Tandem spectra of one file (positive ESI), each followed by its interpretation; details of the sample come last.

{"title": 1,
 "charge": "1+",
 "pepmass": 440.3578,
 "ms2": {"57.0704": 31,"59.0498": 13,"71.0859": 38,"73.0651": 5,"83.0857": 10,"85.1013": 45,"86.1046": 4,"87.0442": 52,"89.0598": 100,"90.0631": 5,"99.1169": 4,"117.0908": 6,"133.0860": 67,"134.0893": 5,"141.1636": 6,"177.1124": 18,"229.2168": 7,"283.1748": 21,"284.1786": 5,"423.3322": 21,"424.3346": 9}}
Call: Ion C22H50NO7+, likely [M+NH4]+ of C22H46O7; structure open. Class: Organooxygen compounds. Retention time: 5.1 min.
Ranked candidates for C22H46O7 [M+NH4]+: CCCCCCCCCCOCCOCCOCCOCCOCCOCCO 0.44 | CC(C)CCCCCCCOCCOCCOCCOCCOCCOCCO 0.07 | not listed 0.49

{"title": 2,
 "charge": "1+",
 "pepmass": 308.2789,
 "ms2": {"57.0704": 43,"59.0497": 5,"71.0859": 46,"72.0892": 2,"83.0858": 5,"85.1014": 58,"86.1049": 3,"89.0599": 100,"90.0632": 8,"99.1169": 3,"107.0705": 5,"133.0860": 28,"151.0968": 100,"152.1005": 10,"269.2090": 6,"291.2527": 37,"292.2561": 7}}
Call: Ion C16H38NO4+, likely [M+NH4]+ of C16H34O4; structure open. Class: Organooxygen compounds. Retention time: 5.1 min.
Ranked candidates for C16H34O4 [M+NH4]+: 2-[2-(2-decoxyethoxy)ethoxy]ethanol, CCCCCCCCCCOCCOCCOCCO 0.49 | 2-[2-[2-(8-methylnonoxy)ethoxy]ethoxy]ethanol, CC(C)CCCCCCCOCCOCCOCCO 0.14 | 2-[2-[2-(3-methylnonoxy)ethoxy]ethoxy]ethanol, CCCCCCC(C)CCOCCOCCOCCO 0.06 | 2-[2-[2-(7-methylnonoxy)ethoxy]ethoxy]ethanol, CCC(C)CCCCCCOCCOCCOCCO 0.04 | not listed 0.27

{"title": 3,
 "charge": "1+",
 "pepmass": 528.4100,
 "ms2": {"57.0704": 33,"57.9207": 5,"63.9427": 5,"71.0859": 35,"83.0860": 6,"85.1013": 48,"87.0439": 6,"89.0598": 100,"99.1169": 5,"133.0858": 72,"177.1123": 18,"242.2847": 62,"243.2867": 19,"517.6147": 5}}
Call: Composition C26H58NO9+; not identified further. Class: Organooxygen compounds. Retention time: 5.1 min.

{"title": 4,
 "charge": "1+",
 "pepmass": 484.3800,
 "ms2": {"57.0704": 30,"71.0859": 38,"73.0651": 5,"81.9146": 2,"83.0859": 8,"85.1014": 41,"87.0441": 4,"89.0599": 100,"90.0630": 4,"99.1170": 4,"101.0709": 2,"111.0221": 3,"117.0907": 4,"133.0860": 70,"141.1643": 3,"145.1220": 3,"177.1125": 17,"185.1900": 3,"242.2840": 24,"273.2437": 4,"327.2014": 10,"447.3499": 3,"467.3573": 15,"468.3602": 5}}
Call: Main product ions: 133.0860 C6H13O3+, 89.0599 C4H9O2+, 85.1014 C6H13+. Composition C24H54NO8+; not identified further. Class: Organooxygen compounds. Retention time: 5.1 min.

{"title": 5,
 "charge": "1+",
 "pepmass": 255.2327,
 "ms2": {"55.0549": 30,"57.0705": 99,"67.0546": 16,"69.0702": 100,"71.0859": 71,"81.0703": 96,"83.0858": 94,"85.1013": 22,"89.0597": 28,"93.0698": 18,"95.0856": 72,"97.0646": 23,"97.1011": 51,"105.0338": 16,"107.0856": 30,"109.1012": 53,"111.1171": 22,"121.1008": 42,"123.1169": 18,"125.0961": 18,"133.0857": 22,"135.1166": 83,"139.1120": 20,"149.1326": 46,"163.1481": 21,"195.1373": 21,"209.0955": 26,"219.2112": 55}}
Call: Composition C16H31O2+; not identified further. Class: Fatty Acyls. Retention time: 5.1 min.

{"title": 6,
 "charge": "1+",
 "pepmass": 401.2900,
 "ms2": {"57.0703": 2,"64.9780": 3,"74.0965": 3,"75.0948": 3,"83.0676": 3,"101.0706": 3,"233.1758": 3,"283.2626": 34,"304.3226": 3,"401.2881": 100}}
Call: Ion C20H42NaO6+, likely [M+Na]+ of C20H42O6; structure open. Class: Organooxygen compounds. Another ion of the same compound would help confirm this. Retention time: 5.1 min.

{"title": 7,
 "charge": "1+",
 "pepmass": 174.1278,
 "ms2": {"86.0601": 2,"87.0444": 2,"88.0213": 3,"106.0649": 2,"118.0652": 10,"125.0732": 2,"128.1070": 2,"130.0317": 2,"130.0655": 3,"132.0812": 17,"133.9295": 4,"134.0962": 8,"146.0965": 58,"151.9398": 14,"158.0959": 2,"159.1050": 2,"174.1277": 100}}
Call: Composition C12H16N+; not identified further. Retention time: 5.2 min.

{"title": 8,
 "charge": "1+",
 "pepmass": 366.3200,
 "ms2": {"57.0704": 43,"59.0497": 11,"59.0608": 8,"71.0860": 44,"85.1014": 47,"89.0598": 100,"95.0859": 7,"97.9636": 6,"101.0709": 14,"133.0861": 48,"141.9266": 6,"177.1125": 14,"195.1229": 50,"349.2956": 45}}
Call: Ion C19H44NO5+, likely [M+NH4]+ of C19H40O5; structure open. Class: Organooxygen compounds. Retention time: 5.2 min.
Ranked candidates for C19H40O5 [M+NH4]+: 2-[2-[2-(2-undecoxyethoxy)ethoxy]ethoxy]ethanol, CCCCCCCCCCCOCCOCCOCCOCCO 0.50 | 2-[2-[2-[2-(9-methyldecoxy)ethoxy]ethoxy]ethoxy]ethanol, CC(C)CCCCCCCCOCCOCCOCCOCCO 0.04 | not listed 0.46

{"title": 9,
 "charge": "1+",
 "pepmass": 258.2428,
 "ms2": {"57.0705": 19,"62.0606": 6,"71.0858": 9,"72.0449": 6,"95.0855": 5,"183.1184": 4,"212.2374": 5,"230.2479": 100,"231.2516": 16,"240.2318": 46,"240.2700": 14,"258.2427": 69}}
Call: Ion C15H32NO2+, likely [M+H]+ of C15H31NO2; structure open. Class: Carboxylic acids and derivatives. Retention time: 5.2 min.
Ranked candidates for C15H31NO2 [M+H]+: CCCCCCCCCCCCN(C=O)CCO (in silico) 0.20 | not listed 0.80

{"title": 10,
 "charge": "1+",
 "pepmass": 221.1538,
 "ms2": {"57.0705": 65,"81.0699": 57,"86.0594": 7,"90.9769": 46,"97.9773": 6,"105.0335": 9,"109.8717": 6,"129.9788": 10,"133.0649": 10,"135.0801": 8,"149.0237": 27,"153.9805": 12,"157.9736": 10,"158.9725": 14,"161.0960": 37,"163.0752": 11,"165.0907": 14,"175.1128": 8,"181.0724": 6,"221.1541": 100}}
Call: Peaks explained: 165.0907 C10H13O2+, 163.0752 C10H11O2+, 161.0960 C11H13O+, 133.0649 C9H9O+, 81.0699 C6H9+, 57.0705 C4H9+. Ion C14H21O2+, likely [M+H]+ of C14H20O2; structure open. Retention time: 5.2 min.

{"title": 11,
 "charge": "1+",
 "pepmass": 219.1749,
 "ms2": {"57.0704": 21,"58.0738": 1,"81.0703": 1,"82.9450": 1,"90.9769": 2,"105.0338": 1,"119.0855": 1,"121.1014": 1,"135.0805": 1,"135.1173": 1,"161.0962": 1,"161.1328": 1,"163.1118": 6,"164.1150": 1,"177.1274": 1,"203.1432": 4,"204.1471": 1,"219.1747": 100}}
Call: Main product ions: 203.1432 C14H19O+, 163.1118 C11H15O+, 161.0962 C11H13O+, 57.0704 C4H9+. Ion C15H23O+, likely [M+H]+ of C15H22O; structure open. Retention time: 5.2 min.
Ranked candidates: 3,5-Di-tert-butylbenzaldehyde, CC(C)(C)c1cc(C=O)cc(C(C)(C)C)c1 as [M+H]+ 0.37 | 3,5-Di-tert-butyl-4-hydroxybenzyl alcohol, CC(C)(C)c1cc(CO)cc(C(C)(C)C)c1O as [M+H-H2O]+ 0.05 | not listed 0.58

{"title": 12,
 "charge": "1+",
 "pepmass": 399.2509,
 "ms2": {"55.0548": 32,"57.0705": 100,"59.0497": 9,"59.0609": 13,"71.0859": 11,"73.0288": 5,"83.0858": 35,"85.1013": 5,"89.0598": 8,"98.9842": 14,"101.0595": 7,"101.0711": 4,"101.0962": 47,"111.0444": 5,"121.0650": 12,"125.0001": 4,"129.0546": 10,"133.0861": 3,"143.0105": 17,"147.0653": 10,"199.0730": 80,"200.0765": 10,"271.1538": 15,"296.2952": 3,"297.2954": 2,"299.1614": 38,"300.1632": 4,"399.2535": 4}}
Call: Assigned ions: 299.1614 C12H28O6P+, 199.0730 C6H16O5P+, 101.0962 C6H13O+, 57.0705 C4H9+. C18H39O7P, seen as [M+H]+; assigned to Tri(butoxyethyl)phosphate, CCCCOCCOP(=O)(OCCOCCCC)OCCOCCCC. Class: Organic phosphoric acids and derivatives. Retention time: 5.2 min.
Ranked candidates for C18H39O7P [M+H]+: Tri(butoxyethyl)phosphate, CCCCOCCOP(=O)(OCCOCCCC)OCCOCCCC 0.94 | not listed 0.06

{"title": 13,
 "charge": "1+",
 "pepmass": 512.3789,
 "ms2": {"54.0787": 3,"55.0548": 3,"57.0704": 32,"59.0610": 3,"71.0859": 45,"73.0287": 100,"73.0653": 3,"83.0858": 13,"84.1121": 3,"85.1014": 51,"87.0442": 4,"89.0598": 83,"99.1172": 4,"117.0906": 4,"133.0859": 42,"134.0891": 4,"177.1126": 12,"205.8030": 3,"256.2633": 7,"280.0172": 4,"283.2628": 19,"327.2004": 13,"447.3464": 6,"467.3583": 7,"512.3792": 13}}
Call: Ion C25H54NO9+, likely [M+NH4]+ of C25H50O9; structure open. Retention time: 5.3 min.
Ranked candidates for C25H50O9 [M+NH4]+: CCCCCCCCCCOCCOCCOCCOCCOCCOCCOCCOC=O (in silico) 0.16 | not listed 0.84

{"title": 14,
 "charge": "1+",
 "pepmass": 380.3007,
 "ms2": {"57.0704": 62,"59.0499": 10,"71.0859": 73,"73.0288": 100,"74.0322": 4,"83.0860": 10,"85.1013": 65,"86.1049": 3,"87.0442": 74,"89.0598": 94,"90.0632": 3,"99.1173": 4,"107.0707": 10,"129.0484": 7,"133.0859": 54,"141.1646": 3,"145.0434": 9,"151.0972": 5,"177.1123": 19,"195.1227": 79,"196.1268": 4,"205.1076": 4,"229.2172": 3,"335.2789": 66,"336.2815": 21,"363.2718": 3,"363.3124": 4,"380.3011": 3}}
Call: Ion C19H42NO6+, likely [M+NH4]+ of C19H38O6; structure open. Class: Carboxylic acids and derivatives. Retention time: 5.3 min.
Ranked candidates for C19H38O6 [M+NH4]+: CCCCCCCCCCOCCOCCOCCOCCOC=O (in silico) 0.18 | not listed 0.82

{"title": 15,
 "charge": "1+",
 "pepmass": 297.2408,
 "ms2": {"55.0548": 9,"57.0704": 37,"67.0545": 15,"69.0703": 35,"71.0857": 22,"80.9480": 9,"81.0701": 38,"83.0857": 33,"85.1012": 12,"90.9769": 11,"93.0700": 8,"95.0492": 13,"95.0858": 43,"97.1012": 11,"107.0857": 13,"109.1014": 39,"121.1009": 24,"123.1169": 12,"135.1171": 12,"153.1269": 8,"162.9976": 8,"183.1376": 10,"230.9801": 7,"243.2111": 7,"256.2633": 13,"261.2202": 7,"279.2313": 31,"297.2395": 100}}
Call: Composition C18H33O3+; not identified further. Retention time: 5.3 min.

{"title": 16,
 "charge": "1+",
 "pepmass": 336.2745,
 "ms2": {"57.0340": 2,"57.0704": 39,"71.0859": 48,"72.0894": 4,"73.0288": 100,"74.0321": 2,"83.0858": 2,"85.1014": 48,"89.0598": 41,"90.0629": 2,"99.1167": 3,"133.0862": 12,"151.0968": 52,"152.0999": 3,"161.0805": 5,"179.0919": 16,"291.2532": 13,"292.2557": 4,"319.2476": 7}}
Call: Ion C17H38NO5+, likely [M+NH4]+ of C17H34O5; structure open. Retention time: 5.3 min.
Ranked candidates for C17H34O5 [M+NH4]+: CCCCCCCCCCOCCOCCOCCOC=O (in silico) 0.19 | not listed 0.81

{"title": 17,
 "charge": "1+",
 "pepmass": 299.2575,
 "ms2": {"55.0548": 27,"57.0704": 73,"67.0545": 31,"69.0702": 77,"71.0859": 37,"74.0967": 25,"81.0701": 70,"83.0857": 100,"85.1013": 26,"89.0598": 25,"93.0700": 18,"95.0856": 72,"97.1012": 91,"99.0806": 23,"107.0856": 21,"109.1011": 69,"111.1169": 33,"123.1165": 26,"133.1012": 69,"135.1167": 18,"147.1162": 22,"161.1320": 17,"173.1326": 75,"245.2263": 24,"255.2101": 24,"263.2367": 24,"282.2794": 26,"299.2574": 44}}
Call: Fragments: 97.1012 C7H13+, 83.0857 C6H11+, 69.0702 C5H9+, 57.0704 C4H9+. Composition C18H35O3+; not identified further. Retention time: 5.4 min.

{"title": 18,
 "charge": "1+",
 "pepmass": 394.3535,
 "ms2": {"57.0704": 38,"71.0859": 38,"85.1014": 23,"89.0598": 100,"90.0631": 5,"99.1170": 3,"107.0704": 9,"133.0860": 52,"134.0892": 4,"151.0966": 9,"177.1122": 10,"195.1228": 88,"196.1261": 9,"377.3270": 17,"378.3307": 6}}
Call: Ion C21H48NO5+, likely [M+NH4]+ of C21H44O5; structure open. Retention time: 5.5 min.
Ranked candidates for C21H44O5 [M+NH4]+: 2-[2-[2-(2-tridecoxyethoxy)ethoxy]ethoxy]ethanol, CCCCCCCCCCCCCOCCOCCOCCOCCO 0.30 | 2-[2-[2-[2-(11-methyldodecoxy)ethoxy]ethoxy]ethoxy]ethanol, CC(C)CCCCCCCCCCOCCOCCOCCOCCO 0.05 | not listed 0.65

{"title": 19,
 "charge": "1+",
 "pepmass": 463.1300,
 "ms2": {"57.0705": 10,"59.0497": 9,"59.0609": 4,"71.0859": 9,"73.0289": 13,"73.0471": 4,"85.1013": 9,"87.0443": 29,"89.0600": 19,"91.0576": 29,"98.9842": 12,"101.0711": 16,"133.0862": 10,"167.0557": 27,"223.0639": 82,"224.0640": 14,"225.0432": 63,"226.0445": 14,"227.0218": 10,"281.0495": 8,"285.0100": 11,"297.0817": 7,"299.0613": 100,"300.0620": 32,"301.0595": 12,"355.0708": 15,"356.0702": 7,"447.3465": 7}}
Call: Fragment formulas: 101.0711 C4H9N2O+, 91.0576 C4H11S+, 87.0443 C4H7O2+, 73.0289 C3H5O2+. Composition C23H22F3N2O3S+; not identified further. Retention time: 5.5 min.

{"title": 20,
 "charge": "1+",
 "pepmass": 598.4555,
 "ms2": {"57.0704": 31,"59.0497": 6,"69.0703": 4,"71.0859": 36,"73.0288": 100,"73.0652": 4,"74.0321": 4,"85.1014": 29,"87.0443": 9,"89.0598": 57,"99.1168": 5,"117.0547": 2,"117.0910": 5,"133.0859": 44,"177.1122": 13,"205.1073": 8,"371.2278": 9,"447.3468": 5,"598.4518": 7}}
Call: Fragments: 89.0598 C4H9O2+, 73.0288 C3H5O2+. Ion C30H64NO10+, likely [M+NH4]+ of C30H60O10; structure open. Class: Carboxylic acids and derivatives. Retention time: 5.5 min.
Ranked candidates for C30H60O10 [M+NH4]+: CCCCCCCCCCCCCOCCOCCOCCOCCOCCOCCOCCOCCOC=O (in silico) 0.18 | CCCCCCCCCCCCCOCCOCCOCCOCCOCCOCCOCCOCCC(=O)O 0.04 | not listed 0.78

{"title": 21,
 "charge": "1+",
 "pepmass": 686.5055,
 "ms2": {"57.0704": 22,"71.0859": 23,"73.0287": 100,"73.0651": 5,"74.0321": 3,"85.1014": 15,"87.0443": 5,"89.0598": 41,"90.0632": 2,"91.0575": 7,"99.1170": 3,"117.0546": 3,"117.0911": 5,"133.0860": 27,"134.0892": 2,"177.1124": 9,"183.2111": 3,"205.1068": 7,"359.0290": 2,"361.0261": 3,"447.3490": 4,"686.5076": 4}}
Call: Ion C34H72NO12+, likely [M+NH4]+ of C34H68O12; structure open. Class: Carboxylic acids and derivatives. Retention time: 5.6 min.
Ranked candidates for C34H68O12 [M+NH4]+: CCCCCCCCCCCCCOCCOCCOCCOCCOCCOCCOCCOCCOCCOCCC(=O)O 0.17 | CCCCCCCCCCCCCOCCOCCOCCOCCOCCOCCOCCOCCOCCOCCOC=O (in silico) 0.12 | not listed 0.71

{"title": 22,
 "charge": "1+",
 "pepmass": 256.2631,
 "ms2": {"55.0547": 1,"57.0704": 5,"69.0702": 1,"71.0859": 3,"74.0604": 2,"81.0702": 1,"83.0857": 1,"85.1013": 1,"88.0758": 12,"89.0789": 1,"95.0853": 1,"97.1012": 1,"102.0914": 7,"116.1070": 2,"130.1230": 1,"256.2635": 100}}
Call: Assigned ions: 102.0914 C5H12NO+, 88.0758 C4H10NO+, 71.0859 C5H11+, 57.0704 C4H9+. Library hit: Palmitamide; C16H33NO; [M+H]+; CCCCCCCCCCCCCCCC(N)=O. Branching and double-bond position are not determined by this spectrum. Retention time: 5.6 min.

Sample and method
Instrument: Q Exactive
Study design: Data set from a Q Exactive LC-MS/MS study of a cyclic peptide natural product, 94NPD2, which is similar to veraguamides. The runs include the sample, related fraction, blanks and a standard mix; no comparison between biological conditions is designed.
Run type: blank
Method: Q Exactive, Vanquish, DDA, positive mode
Data set: cyclic peptide 94NPD2 - positive mode
MassIVE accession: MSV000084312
